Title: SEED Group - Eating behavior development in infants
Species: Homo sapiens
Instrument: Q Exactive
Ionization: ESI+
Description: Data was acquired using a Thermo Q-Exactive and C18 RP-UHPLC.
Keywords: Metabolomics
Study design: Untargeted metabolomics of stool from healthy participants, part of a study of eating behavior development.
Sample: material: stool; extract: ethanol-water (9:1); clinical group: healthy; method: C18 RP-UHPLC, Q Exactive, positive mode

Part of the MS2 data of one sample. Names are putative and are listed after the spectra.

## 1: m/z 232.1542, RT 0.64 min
56.0499 5 C3H6N+
60.0812 10 C3H10N+
69.0701 2
70.0654 3
72.0810 4 C4H10N+
74.0602 36 C3H8NO+
84.0809 2
85.0284 100 C4H5O2+
86.0318 2
86.0964 47 C5H12N+
87.0997 4
102.0550 4 C4H8NO2+
108.0555 17
132.1018 10 C6H14NO2+
144.1019 2
154.0611 3
173.0808 15 C8H13O4+
186.1124 4
187.1440 8
205.1084 8
232.1543 31 C11H22NO4+ precursor
## 2: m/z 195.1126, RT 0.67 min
56.9652 4
69.0702 2
70.0654 49 C4H8N+
72.0810 2
80.0496 3 C5H6N+
84.0445 2 C4H6NO+
84.0808 4 C5H10N+
86.0965 5 C5H12N+
89.0597 55
98.0600 19 C5H8NO+
107.0704 2
125.0709 18 C6H9N2O+
133.0859 12
136.0757 6 C8H10NO+
136.1119 2 C9H14N+
137.0598 6 C8H9O2+
139.1228 2 C8H15N2+
146.0600 2 C9H8NO+
149.0123 5
150.0913 5 C9H12NO+
151.0575 2
153.0653 3 C7H9N2O2+
167.1181 2
168.1015 2 C9H14NO2+
177.0069 2
178.1221 2
179.0701 7
195.1125 100 C10H15N2O2+ precursor
## 3: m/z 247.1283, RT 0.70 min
56.0499 25 C3H6N+
56.9651 14
70.0290 10 C3H4NO+
70.0653 34 C4H8N+
72.0810 14 C4H10N+
84.0808 13 C5H10N+
84.9597 9
86.0964 100 C5H12N+
87.0553 9 C3H7N2O+
88.0393 30 C3H6NO2+
88.0756 11 C4H10NO+
104.0527 60
116.0705 90 C5H10NO2+
127.0064 10
132.1018 53 C6H14NO2+
141.1022 19 C7H13N2O+
144.0806 26
145.0171 41
158.0599 28 C10H8NO+
163.0277 46
166.0861 23 C9H12NO2+
187.0639 9
187.1075 12 C8H15N2O3+
201.0797 27
201.1019 52
201.1230 43 C9H17N2O3+
212.0917 18 C10H14NO4+
219.0905 45
## 4: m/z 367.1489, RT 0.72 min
70.0654 18
85.0285 13 C4H5O2+
116.0705 24
130.0651 25 C9H8N+
132.0807 15 C9H10N+
144.0807 39 C10H10N+
146.0599 39 C9H8NO+
156.0809 41 C11H10N+
168.0808 17 C12H10N+
170.0600 13 C11H8NO+
183.0916 14 C12H11N2+
184.0755 9 C12H10NO+
188.0705 88 C11H10NO2+
195.0764 23
202.0862 19 C12H12NO2+
218.0658 13 C8H12NO6+
229.0971 100 C13H13N2O2+
230.0807 18 C13H12NO3+
235.1194 14
247.1077 10
252.0723 11
254.0808 9
258.1122 26 C15H16NO3+
276.1227 23 C15H18NO4+
331.1284 13
332.1117 37 C17H18NO6+
349.1397 33
367.1488 10 C17H23N2O7+ precursor
## 5: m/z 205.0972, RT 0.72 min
70.0654 2
72.0810 4
118.0650 10 C8H8N+
132.0807 5 C9H10N+
139.0514 2
144.0807 15 C10H10N+
146.0600 94 C9H8NO+
147.0635 4
159.0916 9 C10H11N2+
170.0598 5 C11H8NO+
178.0496 7
188.0705 100 C11H10NO2+
189.0739 6
## 6: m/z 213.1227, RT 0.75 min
56.9652 9
70.0654 100 C4H8N+
71.0494 4
72.0811 11 C4H10N+
81.0336 6 C5H5O+
84.0809 7 C5H10N+
84.9599 5
86.0965 10 C5H12N+
98.0601 4 C5H8NO+
112.0394 5 C5H6NO2+
116.0705 10 C5H10NO2+
125.0709 44 C6H9N2O+
128.0707 6 C6H10NO2+
139.0515 7
153.0657 6 C7H9N2O2+
166.9686 8
167.1179 45 C9H15N2O+
168.1017 11 C9H14NO2+
175.0277 4
184.9790 4
185.0124 4
189.0431 4
195.0764 41
195.1126 44 C10H15N2O2+
196.0802 9
196.1165 3
203.0225 9
213.1247 25 C10H17N2O3+ precursor
## 7: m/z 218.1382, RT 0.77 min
56.9652 12
58.0655 13 C3H8N+
60.0448 18 C2H6NO+
69.0701 5 C5H9+
70.0654 23 C4H8N+
72.0810 57 C4H10N+
74.0602 10 C3H8NO+
84.0809 6 C5H10N+
84.9597 14
86.0964 22 C5H12N+
88.0393 9 C3H6NO2+
98.0964 11 C6H12N+
116.0705 17 C5H10NO2+
130.0651 6 C9H8N+
132.1017 15 C6H14NO2+
139.0515 25
144.1017 10 C7H14NO2+
146.0598 9
149.0120 12
158.0601 18
172.0974 9 C8H14NO3+
172.1331 100 C9H18NO2+
173.1267 9
177.0068 6
189.0432 7
194.9434 6
200.1278 27 C10H18NO3+
218.1369 6 C10H20NO4+ precursor
## 8: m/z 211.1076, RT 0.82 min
56.9652 14
69.0701 6 C5H9+
70.0654 25 C4H8N+
72.0809 6 C4H10N+
81.0336 10 C5H5O+
84.0808 13 C5H10N+
84.9596 6
85.0397 31 C3H5N2O+
86.0965 28 C5H12N+
96.0807 10 C6H10N+
97.0760 9 C5H9N2+
98.0600 8 C5H8NO+
113.0344 33 C4H5N2O2+
113.1072 24 C6H13N2+
124.0757 7 C7H10NO+
125.0708 31 C6H9N2O+
141.1021 100 C7H13N2O+
150.0913 6 C9H12NO+
153.0659 35 C7H9N2O2+
164.1073 10
169.0970 18 C8H13N2O2+
183.1492 7
189.0430 6
192.1020 6
194.1176 8
195.0764 82 C9H11N2O3+
201.0064 9
211.1081 61 C10H15N2O3+ precursor

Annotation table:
1 (232.1542): CAR 4:0, C11H21NO4, [M+H]+; acylcarnitine by its class-specific fragments.
2 (195.1126): Composition C10H15N2O2+; not identified further. Possibly formed in the source.
3 (247.1283): Composition C10H19N2O5+; not identified further. Class: Carboxylic acids and derivatives.
Candidates for C10H18N2O5 [M+H]+, with the chance of each: 15% aspartylleucine, CC(C)CC(NC(=O)C(N)CC(=O)O)C(=O)O; 6% Asp-Ile, CCC(C)C(NC(=O)C(N)CC(=O)O)C(=O)O; 79% other
4 (367.1489): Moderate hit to 1-beta-D-Glucopyranosyl-L-tryptophan, NC(Cc1cn(C2OC(CO)C(O)C(O)C2O)c2ccccc12)C(=O)O; C17H22N2O7 as [M+H]+. The formula is firmer than the structure.
5 (205.0972): [M+H]+, C11H12N2O2, NC(Cc1c[nH]c2ccccc12)C(=O)O, Tryptophan [level 2] Alternative with the same formula: O=C(O)CNCc1c[nH]c2ccccc12.
6 (213.1227): Composition C10H17N2O3+; not identified further. Class: Carboxylic acids and derivatives.
7 (218.1382): Composition C10H20NO4+; not identified further. Class: Carboxylic acids and derivatives.
8 (211.1076): Ion formula probably C10H15N2O3+.
